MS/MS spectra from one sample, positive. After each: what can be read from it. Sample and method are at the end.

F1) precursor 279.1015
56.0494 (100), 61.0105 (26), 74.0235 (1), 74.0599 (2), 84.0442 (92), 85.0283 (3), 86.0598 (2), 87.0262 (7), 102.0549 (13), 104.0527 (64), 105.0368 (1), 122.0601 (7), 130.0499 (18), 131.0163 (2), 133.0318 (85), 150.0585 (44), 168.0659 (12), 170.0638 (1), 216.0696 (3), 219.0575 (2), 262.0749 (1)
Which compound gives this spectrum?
Neutral formula C10H18N2O5S ([M+H]+); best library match gamma-Glutamylmethionine, SMILES CSCCC(NC(=O)CCC(N)C(=O)O)C(=O)O. (Organic acids and derivatives / Carboxylic acids and derivatives). It comes off at 1.7 min.
Fragment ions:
56.0494 C3H6N+
61.0105 C2H5S+
84.0442 C4H6NO+
87.0262 C4H7S+
102.0549 C4H8NO2+
104.0527 C4H10NS+
122.0601 C7H8NO+
130.0499 C5H8NO3+
133.0318 C5H9O2S+
150.0585 C5H12NO2S+
168.0659 C8H10NO3+
170.0638 C8H12NOS+

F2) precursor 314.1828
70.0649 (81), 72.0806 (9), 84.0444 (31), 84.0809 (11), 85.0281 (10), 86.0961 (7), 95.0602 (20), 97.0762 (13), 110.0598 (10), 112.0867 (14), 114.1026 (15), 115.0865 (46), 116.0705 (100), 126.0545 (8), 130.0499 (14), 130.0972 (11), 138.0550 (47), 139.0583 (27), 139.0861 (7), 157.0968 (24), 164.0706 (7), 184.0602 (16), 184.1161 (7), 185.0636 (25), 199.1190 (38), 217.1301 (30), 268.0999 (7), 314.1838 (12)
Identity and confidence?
Ion C13H24N5O4+, likely [M+H]+ of C13H23N5O4; structure open. Likely class: Polypeptides. (p = 0.99). It comes off at 1.5 min.
Fragment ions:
70.0649 C4H8N+
72.0806 C4H10N+
84.0444 C4H6NO+
84.0809 C5H10N+
85.0281 C4H5O2+
86.0961 C5H12N+
95.0602 C5H7N2+
97.0762 C5H9N2+
110.0598 C6H8NO+
112.0867 C5H10N3+
114.1026 C5H12N3+
115.0865 C5H11N2O+
116.0705 C5H10NO2+
126.0545 C6H8NO2+
130.0499 C5H8NO3+
130.0972 C5H12N3O+
138.0550 C7H8NO2+
139.0861 C7H11N2O+
157.0968 C7H13N2O2+
164.0706 C9H10NO2+
184.0602 C8H10NO4+
199.1190 C8H15N4O2+
217.1301 C8H17N4O3+ loss of C5H7NO
314.1838 C13H24N5O4+ precursor
Candidates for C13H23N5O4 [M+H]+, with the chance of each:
CC(=O)NC(CCCNC(=N)N)C(=O)N1CCCC1C(=O)O (in silico) 13%
not listed 87%

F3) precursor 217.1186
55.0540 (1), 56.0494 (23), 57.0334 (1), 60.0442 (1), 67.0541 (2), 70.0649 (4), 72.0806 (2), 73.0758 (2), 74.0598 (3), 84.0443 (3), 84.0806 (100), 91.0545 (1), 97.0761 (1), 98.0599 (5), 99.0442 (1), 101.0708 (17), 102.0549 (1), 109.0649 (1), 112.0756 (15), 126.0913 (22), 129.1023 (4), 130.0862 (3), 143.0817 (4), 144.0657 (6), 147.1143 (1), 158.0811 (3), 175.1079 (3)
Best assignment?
Ion C9H17N2O4+, likely [M+H]+ of C9H16N2O4; structure open. Likely class: Carboxylic acids and derivatives. (p = 0.96). It comes off at 1.5 min.
Fragment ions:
56.0494 C3H6N+
84.0806 C5H10N+
98.0599 C5H8NO+
101.0708 C4H9N2O+
112.0756 C6H10NO+
126.0913 C7H12NO+ loss of C2H5NO3
143.0817 C6H11N2O2+ loss of C3H6O2
144.0657 C6H10NO3+ loss of C3H7NO
Candidates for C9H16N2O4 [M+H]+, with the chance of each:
2,5-Bis(acetylamino)pentanoic acid, CC(=O)NCCCC(NC(C)=O)C(=O)O 8%
CCC(=O)NCCC(NC(C)=O)C(=O)O (in silico) 3%
not listed 89%

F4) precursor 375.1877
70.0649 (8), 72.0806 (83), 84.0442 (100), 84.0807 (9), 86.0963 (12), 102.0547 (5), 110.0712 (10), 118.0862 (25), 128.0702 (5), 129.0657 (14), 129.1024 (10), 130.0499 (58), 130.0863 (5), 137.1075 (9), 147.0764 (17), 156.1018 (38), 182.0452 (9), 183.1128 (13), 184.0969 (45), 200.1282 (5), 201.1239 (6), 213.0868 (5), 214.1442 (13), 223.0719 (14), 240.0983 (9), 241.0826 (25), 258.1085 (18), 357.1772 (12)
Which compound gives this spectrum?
Ion C15H27N4O7+, likely [M+H]+ of C15H26N4O7; structure open. Likely class: Carboxylic acids and derivatives. (p = 0.98). It comes off at 1.7 min.
Fragment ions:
70.0649 C4H8N+
72.0806 C4H10N+
84.0442 C4H6NO+
84.0807 C5H10N+
86.0963 C5H12N+
102.0547 C4H8NO2+
110.0712 C5H8N3+
118.0862 C5H12NO2+
128.0702 C6H10NO2+
129.0657 C5H9N2O2+
129.1024 C6H13N2O+
130.0499 C5H8NO3+
130.0863 C6H12NO2+
137.1075 C8H13N2+
147.0764 C5H11N2O3+
156.1018 C8H14NO2+
182.0452 C8H8NO4+
183.1128 C9H15N2O2+
184.0969 C9H14NO3+
200.1282 C10H18NO3+
201.1239 C9H17N2O3+
213.0868 C9H13N2O4+
214.1442 C11H20NO3+
240.0983 C10H14N3O4+
241.0826 C10H13N2O5+
258.1085 C10H16N3O5+
357.1772 C15H25N4O6+ loss of H2O
Candidates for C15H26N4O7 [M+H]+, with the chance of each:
CC(C)C(NC(=O)CCC(N)C(=O)NC(CCC(N)=O)C(=O)O)C(=O)O (in silico) 15%
not listed 85%

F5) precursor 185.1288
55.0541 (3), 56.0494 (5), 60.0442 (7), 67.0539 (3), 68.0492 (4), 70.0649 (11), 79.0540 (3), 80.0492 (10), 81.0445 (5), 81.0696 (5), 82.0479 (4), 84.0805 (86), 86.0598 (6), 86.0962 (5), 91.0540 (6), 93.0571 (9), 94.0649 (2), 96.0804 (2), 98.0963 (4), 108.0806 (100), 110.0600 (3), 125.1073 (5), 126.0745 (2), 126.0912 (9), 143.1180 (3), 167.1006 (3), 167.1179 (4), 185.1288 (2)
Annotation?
The ion is C9H17N2O2+. (p = 0.98). It comes off at 1.5 min.
Fragment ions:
56.0494 C3H6N+
60.0442 C2H6NO+
70.0649 C4H8N+
80.0492 C5H6N+
81.0445 C4H5N2+
81.0696 C6H9+
84.0805 C5H10N+
86.0598 C4H8NO+ loss of C5H9NO
86.0962 C5H12N+ loss of C4H5NO2
91.0540 C7H7+ loss of C2H10N2O2
108.0806 C7H10N+ loss of C2H7NO2
125.1073 C7H13N2+ loss of C2H4O2
126.0912 C7H12NO+ loss of C2H5NO
185.1288 C9H17N2O2+ precursor

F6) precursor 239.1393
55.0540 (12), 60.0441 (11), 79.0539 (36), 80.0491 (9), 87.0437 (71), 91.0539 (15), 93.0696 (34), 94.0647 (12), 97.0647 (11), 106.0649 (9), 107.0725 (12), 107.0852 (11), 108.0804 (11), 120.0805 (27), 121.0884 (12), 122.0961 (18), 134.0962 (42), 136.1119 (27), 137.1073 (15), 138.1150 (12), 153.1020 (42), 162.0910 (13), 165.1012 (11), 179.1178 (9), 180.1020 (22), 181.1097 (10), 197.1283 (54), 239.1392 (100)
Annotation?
Ion C12H19N2O3+, likely [M+H]+ of C12H18N2O3; structure open. (p = 0.81). It comes off at 1.5 min.
Fragment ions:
55.0540 C4H7+
60.0441 C2H6NO+
79.0539 C6H7+
80.0491 C5H6N+
87.0437 C4H7O2+
91.0539 C7H7+
93.0696 C7H9+
94.0647 C6H8N+
97.0647 C6H9O+
106.0649 C7H8N+
107.0725 C7H9N+•
107.0852 C8H11+
108.0804 C7H10N+
120.0805 C8H10N+
121.0884 C8H11N+•
122.0961 C8H12N+
134.0962 C9H12N+
136.1119 C9H14N+
137.1073 C8H13N2+
153.1020 C8H13N2O+ loss of C4H6O2
162.0910 C10H12NO+ loss of C2H7NO2
165.1012 C9H13N2O+ loss of C3H6O2
179.1178 C10H15N2O+ loss of C2H4O2
180.1020 C10H14NO2+ loss of C2H5NO
181.1097 C10H15NO2+•
197.1283 C10H17N2O2+ loss of C2H2O
239.1392 C12H19N2O3+ precursor

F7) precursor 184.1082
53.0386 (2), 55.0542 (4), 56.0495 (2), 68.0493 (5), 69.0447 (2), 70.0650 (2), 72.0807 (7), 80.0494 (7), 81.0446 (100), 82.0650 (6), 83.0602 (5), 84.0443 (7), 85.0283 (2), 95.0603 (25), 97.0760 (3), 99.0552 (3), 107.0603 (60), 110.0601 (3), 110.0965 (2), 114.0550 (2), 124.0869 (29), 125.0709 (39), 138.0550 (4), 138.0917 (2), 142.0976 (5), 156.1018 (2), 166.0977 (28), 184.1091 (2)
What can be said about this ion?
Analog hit: Histidinol | NC(CO)Cc1cnc[nH]1 | [M+H]+ | delta +42.0106 | +C2H2O. Formula C8H13N3O2, [M+H]+. The formula is firmer than the structure. It comes off at 1.6 min.
Fragment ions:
53.0386 C4H5+
56.0495 C3H6N+
68.0493 C4H6N+
69.0447 C3H5N2+
80.0494 C5H6N+
81.0446 C4H5N2+
83.0602 C4H7N2+
95.0603 C5H7N2+ loss of C3H7NO2
97.0760 C5H9N2+ loss of C3H5NO2
99.0552 C4H7N2O+ loss of C4H7NO
107.0603 C6H7N2+ loss of C2H7NO2
110.0601 C6H8NO+ loss of C2H6N2O
124.0869 C6H10N3+ loss of C2H4O2
125.0709 C6H9N2O+ loss of C2H5NO
142.0976 C6H12N3O+ loss of C2H2O
166.0977 C8H12N3O+ loss of H2O
184.1091 C8H14N3O2+ precursor

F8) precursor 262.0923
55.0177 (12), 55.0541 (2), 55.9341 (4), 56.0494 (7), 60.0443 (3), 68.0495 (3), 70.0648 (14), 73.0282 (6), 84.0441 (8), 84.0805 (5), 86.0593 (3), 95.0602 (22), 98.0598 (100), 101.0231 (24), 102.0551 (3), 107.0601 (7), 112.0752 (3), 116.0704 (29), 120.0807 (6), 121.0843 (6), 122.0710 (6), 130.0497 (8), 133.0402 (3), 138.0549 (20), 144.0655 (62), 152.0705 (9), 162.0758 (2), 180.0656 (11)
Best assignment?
The ion is C10H16NO7+. Likely class: Carboxylic acids and derivatives. (p = 1.00). It comes off at 1.6 min.
Fragment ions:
55.0177 C3H3O+
56.0494 C3H6N+
70.0648 C4H8N+
73.0282 C3H5O2+
84.0441 C4H6NO+
84.0805 C5H10N+
98.0598 C5H8NO+
101.0231 C4H5O3+
116.0704 C5H10NO2+
120.0807 C8H10N+
130.0497 C5H8NO3+
138.0549 C7H8NO2+
144.0655 C6H10NO3+
152.0705 C8H10NO2+
180.0656 C9H10NO3+ loss of CH6O4

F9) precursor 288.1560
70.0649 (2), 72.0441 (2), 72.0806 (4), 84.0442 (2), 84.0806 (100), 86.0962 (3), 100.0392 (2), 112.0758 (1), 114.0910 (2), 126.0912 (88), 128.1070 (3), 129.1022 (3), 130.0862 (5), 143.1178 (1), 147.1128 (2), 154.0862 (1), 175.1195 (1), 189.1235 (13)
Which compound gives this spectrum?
Ion C12H22N3O5+, likely [M+H]+ of C12H21N3O5; structure open. Likely class: Carboxylic acids and derivatives. (p = 1.00). It comes off at 1.5 min.
Fragment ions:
84.0806 C5H10N+
126.0912 C7H12NO+
130.0862 C6H12NO2+
189.1235 C8H17N2O3+ loss of C4H5NO2
Candidates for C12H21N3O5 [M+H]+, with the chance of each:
CC(=O)NCCCCC(NC(=O)CNC(C)=O)C(=O)O (in silico) 18%
not listed 82%

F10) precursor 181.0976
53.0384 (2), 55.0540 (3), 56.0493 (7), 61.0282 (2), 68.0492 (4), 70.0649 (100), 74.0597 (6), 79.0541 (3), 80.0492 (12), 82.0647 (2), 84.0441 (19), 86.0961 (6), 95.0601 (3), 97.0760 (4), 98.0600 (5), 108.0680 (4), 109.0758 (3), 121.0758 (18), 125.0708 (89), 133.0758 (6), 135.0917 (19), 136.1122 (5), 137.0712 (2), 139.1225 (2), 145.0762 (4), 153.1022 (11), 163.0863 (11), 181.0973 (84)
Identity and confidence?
The ion is C9H13N2O2+. (p = 0.99). It comes off at 1.7 min.
Fragment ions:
56.0493 C3H6N+
68.0492 C4H6N+
70.0649 C4H8N+
74.0597 C3H8NO+
80.0492 C5H6N+
84.0441 C4H6NO+ loss of C5H7NO
98.0600 C5H8NO+ loss of C4H5NO
121.0758 C7H9N2+ loss of C2H4O2
125.0708 C6H9N2O+ loss of C3H4O
133.0758 C8H9N2+ loss of CH4O2
135.0917 C8H11N2+ loss of CH2O2
153.1022 C8H13N2O+ loss of CO
163.0863 C9H11N2O+ loss of H2O
181.0973 C9H13N2O2+ precursor

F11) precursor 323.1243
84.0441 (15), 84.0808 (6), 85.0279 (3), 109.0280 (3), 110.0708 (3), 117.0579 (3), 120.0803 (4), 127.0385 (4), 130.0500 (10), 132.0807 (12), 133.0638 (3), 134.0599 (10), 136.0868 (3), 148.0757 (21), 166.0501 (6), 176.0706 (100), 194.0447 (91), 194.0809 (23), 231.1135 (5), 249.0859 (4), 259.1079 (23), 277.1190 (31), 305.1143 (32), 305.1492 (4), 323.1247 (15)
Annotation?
The ion is C15H19N2O6+. Likely class: Carboxylic acids and derivatives. (p = 0.98). It comes off at 1.6 min.
Fragment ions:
84.0441 C4H6NO+
84.0808 C5H10N+
120.0803 C8H10N+
127.0385 C6H7O3+
130.0500 C5H8NO3+
132.0807 C9H10N+
134.0599 C8H8NO+
148.0757 C9H10NO+
166.0501 C8H8NO3+
176.0706 C10H10NO2+
194.0447 C9H8NO4+
194.0809 C10H12NO3+
231.1135 C13H15N2O2+ loss of C2H4O4
249.0859 C12H13N2O4+ loss of C3H6O2
259.1079 C14H15N2O3+ loss of CH2O2 + H2O
277.1190 C14H17N2O4+ loss of CH2O2
323.1247 C15H19N2O6+ precursor

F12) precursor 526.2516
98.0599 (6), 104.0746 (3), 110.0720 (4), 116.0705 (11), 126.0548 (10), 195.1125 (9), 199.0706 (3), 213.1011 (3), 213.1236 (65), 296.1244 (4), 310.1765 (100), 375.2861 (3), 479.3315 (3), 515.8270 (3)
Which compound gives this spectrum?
Ion C23H36N5O9+, likely [M+H]+ of C23H35N5O9; structure open. Likely class: Polypeptides. (p = 1.00). It comes off at 1.8 min.
Fragment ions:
98.0599 C5H8NO+
116.0705 C5H10NO2+
126.0548 C6H8NO2+
195.1125 C10H15N2O2+
213.1236 C10H17N2O3+
310.1765 C15H24N3O4+
Candidates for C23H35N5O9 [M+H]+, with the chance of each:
CC(O)C(NC(=O)C(N)CC(=O)O)C(=O)N1CCCC1C(=O)N1CCCC1C(=O)N1CCCC1C(=O)O (in silico) 7%
NC(CCC(=O)O)C(=O)NC(CO)C(=O)N1CCCC1C(=O)N1CCCC1C(=O)N1CCCC1C(=O)O 3%
NC(CO)C(=O)NC(CCC(=O)O)C(=O)N1CCCC1C(=O)N1CCCC1C(=O)N1CCCC1C(=O)O (in silico) 3%
not listed 87%

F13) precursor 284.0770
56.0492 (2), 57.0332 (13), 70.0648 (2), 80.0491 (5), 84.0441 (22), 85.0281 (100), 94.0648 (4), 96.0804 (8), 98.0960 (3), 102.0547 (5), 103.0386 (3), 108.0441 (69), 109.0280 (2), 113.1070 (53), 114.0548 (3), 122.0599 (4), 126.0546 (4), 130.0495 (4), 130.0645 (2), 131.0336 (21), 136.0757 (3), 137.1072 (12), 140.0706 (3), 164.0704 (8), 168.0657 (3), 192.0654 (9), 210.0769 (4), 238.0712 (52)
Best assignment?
The ion is C12H14NO7+. (p = 0.99). It comes off at 1.6 min.
Fragment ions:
57.0332 C3H5O+
80.0491 C5H6N+
84.0441 C4H6NO+
85.0281 C4H5O2+
94.0648 C6H8N+
96.0804 C6H10N+
102.0547 C4H8NO2+
108.0441 C6H6NO+
122.0599 C7H8NO+
130.0495 C5H8NO3+
131.0336 C5H7O4+
164.0704 C9H10NO2+
192.0654 C10H10NO3+ loss of C2H4O4
238.0712 C11H12NO5+ loss of CH2O2

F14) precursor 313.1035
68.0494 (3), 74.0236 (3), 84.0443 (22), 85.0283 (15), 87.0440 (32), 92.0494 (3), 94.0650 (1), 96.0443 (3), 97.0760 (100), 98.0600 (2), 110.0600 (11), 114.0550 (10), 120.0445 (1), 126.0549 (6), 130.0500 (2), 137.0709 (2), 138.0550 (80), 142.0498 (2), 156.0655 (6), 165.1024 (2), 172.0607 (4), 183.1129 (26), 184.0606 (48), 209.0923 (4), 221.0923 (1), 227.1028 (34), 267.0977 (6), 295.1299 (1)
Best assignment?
Ion formula probably C13H17N2O7+. Likely class: Carboxylic acids and derivatives. (p = 0.87). It comes off at 1.6 min.
Fragment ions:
84.0443 C4H6NO+
85.0283 C4H5O2+
87.0440 C4H7O2+
97.0760 C5H9N2+
110.0600 C6H8NO+
114.0550 C5H8NO2+
126.0549 C6H8NO2+
138.0550 C7H8NO2+
156.0655 C7H10NO3+
172.0607 C7H10NO4+
183.1129 C9H15N2O2+
184.0606 C8H10NO4+
227.1028 C10H15N2O4+ loss of C3H2O3
267.0977 C12H15N2O5+ loss of CH2O2

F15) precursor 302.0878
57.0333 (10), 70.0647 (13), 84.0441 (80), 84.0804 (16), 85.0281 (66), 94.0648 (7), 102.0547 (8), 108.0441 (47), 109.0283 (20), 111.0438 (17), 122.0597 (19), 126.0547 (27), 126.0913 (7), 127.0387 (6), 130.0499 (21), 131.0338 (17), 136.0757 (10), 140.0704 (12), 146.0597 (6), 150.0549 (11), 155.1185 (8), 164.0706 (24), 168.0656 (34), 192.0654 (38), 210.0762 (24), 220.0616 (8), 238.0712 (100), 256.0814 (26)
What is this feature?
Ion C12H16NO8+, likely [M+H]+ of C12H15NO8; structure open. Likely class: Carboxylic acids and derivatives. (p = 0.94). It comes off at 1.7 min.
Fragment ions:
57.0333 C3H5O+
70.0647 C4H8N+
84.0441 C4H6NO+
84.0804 C5H10N+
85.0281 C4H5O2+
94.0648 C6H8N+
102.0547 C4H8NO2+
108.0441 C6H6NO+
109.0283 C6H5O2+
111.0438 C6H7O2+
122.0597 C7H8NO+
126.0547 C6H8NO2+
126.0913 C7H12NO+
127.0387 C6H7O3+
130.0499 C5H8NO3+
131.0338 C5H7O4+
136.0757 C8H10NO+
140.0704 C7H10NO2+
146.0597 C9H8NO+
150.0549 C8H8NO2+
164.0706 C9H10NO2+
168.0656 C8H10NO3+
192.0654 C10H10NO3+
210.0762 C10H12NO4+ loss of C2H4O4
238.0712 C11H12NO5+ loss of CH2O2 + H2O
256.0814 C11H14NO6+ loss of CH2O2

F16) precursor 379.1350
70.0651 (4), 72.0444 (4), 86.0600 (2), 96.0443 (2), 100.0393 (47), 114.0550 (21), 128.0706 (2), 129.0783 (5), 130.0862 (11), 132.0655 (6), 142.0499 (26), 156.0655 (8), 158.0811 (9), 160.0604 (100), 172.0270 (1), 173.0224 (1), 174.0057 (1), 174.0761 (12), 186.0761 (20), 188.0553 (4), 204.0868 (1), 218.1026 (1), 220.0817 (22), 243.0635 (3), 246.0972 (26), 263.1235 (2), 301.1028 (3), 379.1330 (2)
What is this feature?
Ion C14H23N2O10+, likely [M+H]+ of C14H22N2O10; structure open. Likely class: Carboxylic acids and derivatives. (p = 0.98). It comes off at 1.7 min.
Fragment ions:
70.0651 C4H8N+
72.0444 C3H6NO+
100.0393 C4H6NO2+
114.0550 C5H8NO2+
130.0862 C6H12NO2+
132.0655 C5H10NO3+
142.0499 C6H8NO3+
156.0655 C7H10NO3+
158.0811 C7H12NO3+
160.0604 C6H10NO4+
174.0761 C7H12NO4+
186.0761 C8H12NO4+
220.0817 C8H14NO6+
246.0972 C10H16NO6+
379.1330 C14H23N2O10+ precursor

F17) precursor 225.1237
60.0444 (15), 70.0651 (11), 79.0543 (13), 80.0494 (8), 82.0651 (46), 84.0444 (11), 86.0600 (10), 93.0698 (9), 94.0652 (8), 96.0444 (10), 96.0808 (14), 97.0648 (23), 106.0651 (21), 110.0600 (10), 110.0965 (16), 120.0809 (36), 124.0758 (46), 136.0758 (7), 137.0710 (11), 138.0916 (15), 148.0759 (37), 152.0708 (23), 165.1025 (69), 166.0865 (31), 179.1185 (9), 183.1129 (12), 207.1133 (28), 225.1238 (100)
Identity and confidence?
Ion C11H17N2O3+, likely [M+H]+ of C11H16N2O3; structure open. (p = 0.83). It comes off at 1.6 min.
Fragment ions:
60.0444 C2H6NO+
70.0651 C4H8N+
79.0543 C6H7+
80.0494 C5H6N+
82.0651 C5H8N+
84.0444 C4H6NO+
86.0600 C4H8NO+
93.0698 C7H9+
94.0652 C6H8N+
96.0444 C5H6NO+
96.0808 C6H10N+
97.0648 C6H9O+
106.0651 C7H8N+
110.0600 C6H8NO+
110.0965 C7H12N+
120.0809 C8H10N+
124.0758 C7H10NO+
136.0758 C8H10NO+ loss of C3H7NO2
137.0710 C7H9N2O+ loss of C4H8O2
138.0916 C8H12NO+ loss of C3H5NO2
148.0759 C9H10NO+ loss of C2H7NO2
152.0708 C8H10NO2+ loss of C3H7NO
165.1025 C9H13N2O+ loss of C2H4O2
166.0865 C9H12NO2+ loss of C2H5NO
179.1185 C10H15N2O+ loss of CH2O2
183.1129 C9H15N2O2+ loss of C2H2O
207.1133 C11H15N2O2+ loss of H2O
225.1238 C11H17N2O3+ precursor

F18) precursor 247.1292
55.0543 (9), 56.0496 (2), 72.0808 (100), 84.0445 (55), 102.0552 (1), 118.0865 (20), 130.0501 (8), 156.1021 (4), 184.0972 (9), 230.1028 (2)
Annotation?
The ion is C10H19N2O5+. Likely class: Carboxylic acids and derivatives. (p = 1.00). It comes off at 1.7 min.
Fragment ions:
55.0543 C4H7+
72.0808 C4H10N+
84.0445 C4H6NO+
118.0865 C5H12NO2+
130.0501 C5H8NO3+
156.1021 C8H14NO2+ loss of C2H5NO3
184.0972 C9H14NO3+ loss of CH5NO2

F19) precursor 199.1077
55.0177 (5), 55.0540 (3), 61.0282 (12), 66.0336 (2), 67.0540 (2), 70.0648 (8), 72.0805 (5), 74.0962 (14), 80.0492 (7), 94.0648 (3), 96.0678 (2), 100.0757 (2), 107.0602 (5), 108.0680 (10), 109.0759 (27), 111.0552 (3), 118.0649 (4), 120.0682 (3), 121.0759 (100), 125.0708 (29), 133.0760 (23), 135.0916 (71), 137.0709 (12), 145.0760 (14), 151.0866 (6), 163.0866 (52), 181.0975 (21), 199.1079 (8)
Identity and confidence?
Ion C9H15N2O3+, likely [M+H]+ of C9H14N2O3; structure open. Likely class: Diazines. (p = 0.99). It comes off at 1.6 min.
Fragment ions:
55.0177 C3H3O+
61.0282 C2H5O2+
70.0648 C4H8N+
72.0805 C4H10N+
74.0962 C4H12N+
80.0492 C5H6N+
107.0602 C6H7N2+ loss of C3H8O3
109.0759 C6H9N2+ loss of C3H6O3
121.0759 C7H9N2+ loss of C2H6O3
125.0708 C6H9N2O+ loss of C3H6O2
133.0760 C8H9N2+ loss of CH6O3
135.0916 C8H11N2+ loss of CH2O2 + H2O
137.0709 C7H9N2O+ loss of C2H6O2
145.0760 C9H9N2+ loss of 3 H2O
151.0866 C8H11N2O+ loss of CH4O2
163.0866 C9H11N2O+ loss of 2 H2O
181.0975 C9H13N2O2+ loss of H2O
199.1079 C9H15N2O3+ precursor
Candidates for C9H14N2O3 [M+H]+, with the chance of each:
4-(6-methylpyrazin-2-yl)butane-1,2,3-triol, Cc1cncc(CC(O)C(O)CO)n1 16%
2-Methyl-3-(2',3',4'-trihydroxybutyl)pyrazine, Cc1nccnc1CC(O)C(O)CO 13%
not listed 71%

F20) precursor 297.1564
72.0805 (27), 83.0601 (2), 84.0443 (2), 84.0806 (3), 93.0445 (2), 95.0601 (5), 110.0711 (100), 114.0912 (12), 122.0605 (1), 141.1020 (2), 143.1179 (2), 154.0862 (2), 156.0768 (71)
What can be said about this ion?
Ion C13H21N4O4+, likely [M+H]+ of C13H20N4O4; structure open. Likely class: Carboxylic acids and derivatives. (p = 0.97). It comes off at 1.5 min.
Fragment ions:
72.0805 C4H10N+
95.0601 C5H7N2+
110.0711 C5H8N3+
114.0912 C6H12NO+
156.0768 C6H10N3O2+

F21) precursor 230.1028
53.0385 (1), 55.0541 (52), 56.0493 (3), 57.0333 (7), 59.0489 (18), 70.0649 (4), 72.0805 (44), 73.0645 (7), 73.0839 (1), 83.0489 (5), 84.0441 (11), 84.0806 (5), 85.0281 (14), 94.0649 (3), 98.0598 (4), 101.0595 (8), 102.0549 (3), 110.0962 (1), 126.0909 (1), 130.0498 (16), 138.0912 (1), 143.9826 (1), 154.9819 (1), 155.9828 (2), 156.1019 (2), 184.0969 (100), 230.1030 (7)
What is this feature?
The ion is C10H16NO5+. Likely class: Carboxylic acids and derivatives. (p = 1.00). It comes off at 1.7 min.
Fragment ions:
55.0541 C4H7+
57.0333 C3H5O+
59.0489 C3H7O+
72.0805 C4H10N+
73.0645 C4H9O+
83.0489 C5H7O+
84.0441 C4H6NO+
84.0806 C5H10N+
85.0281 C4H5O2+
101.0595 C5H9O2+
130.0498 C5H8NO3+
184.0969 C9H14NO3+ loss of CH2O2
230.1030 C10H16NO5+ precursor

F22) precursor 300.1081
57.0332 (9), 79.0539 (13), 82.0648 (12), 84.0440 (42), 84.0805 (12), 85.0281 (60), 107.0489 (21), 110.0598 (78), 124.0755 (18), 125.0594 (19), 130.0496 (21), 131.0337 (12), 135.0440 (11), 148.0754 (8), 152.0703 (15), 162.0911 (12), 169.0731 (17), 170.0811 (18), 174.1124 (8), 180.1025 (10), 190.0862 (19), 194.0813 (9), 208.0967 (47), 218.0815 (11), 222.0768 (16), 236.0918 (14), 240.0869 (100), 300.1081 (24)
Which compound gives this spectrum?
Ion C13H18NO7+, likely [M+H]+ of C13H17NO7; structure open. Likely class: Carboxylic acids and derivatives. (p = 0.95). It comes off at 1.7 min.
Fragment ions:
57.0332 C3H5O+
79.0539 C6H7+
82.0648 C5H8N+
84.0440 C4H6NO+
84.0805 C5H10N+
85.0281 C4H5O2+
107.0489 C7H7O+
110.0598 C6H8NO+
124.0755 C7H10NO+
125.0594 C7H9O2+
130.0496 C5H8NO3+
131.0337 C5H7O4+
135.0440 C8H7O2+
148.0754 C9H10NO+
152.0703 C8H10NO2+
162.0911 C10H12NO+
169.0731 C8H11NO3+•
170.0811 C8H12NO3+
180.1025 C10H14NO2+
190.0862 C11H12NO2+
194.0813 C10H12NO3+
208.0967 C11H14NO3+ loss of C2H4O4
218.0815 C12H12NO3+ loss of CH6O4
222.0768 C11H12NO4+ loss of C2H6O3
236.0918 C12H14NO4+ loss of CH2O2 + H2O
240.0869 C11H14NO5+ loss of C2H4O2
300.1081 C13H18NO7+ precursor

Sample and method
Source: Amycolatopsis japonicum
Mass spectrometer: Orbitrap ID-X
Study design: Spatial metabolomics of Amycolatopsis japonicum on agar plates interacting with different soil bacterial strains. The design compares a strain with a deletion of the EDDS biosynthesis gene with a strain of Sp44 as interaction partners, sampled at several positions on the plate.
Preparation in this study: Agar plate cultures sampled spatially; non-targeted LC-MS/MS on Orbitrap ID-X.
Run details: setting: agar plate
Data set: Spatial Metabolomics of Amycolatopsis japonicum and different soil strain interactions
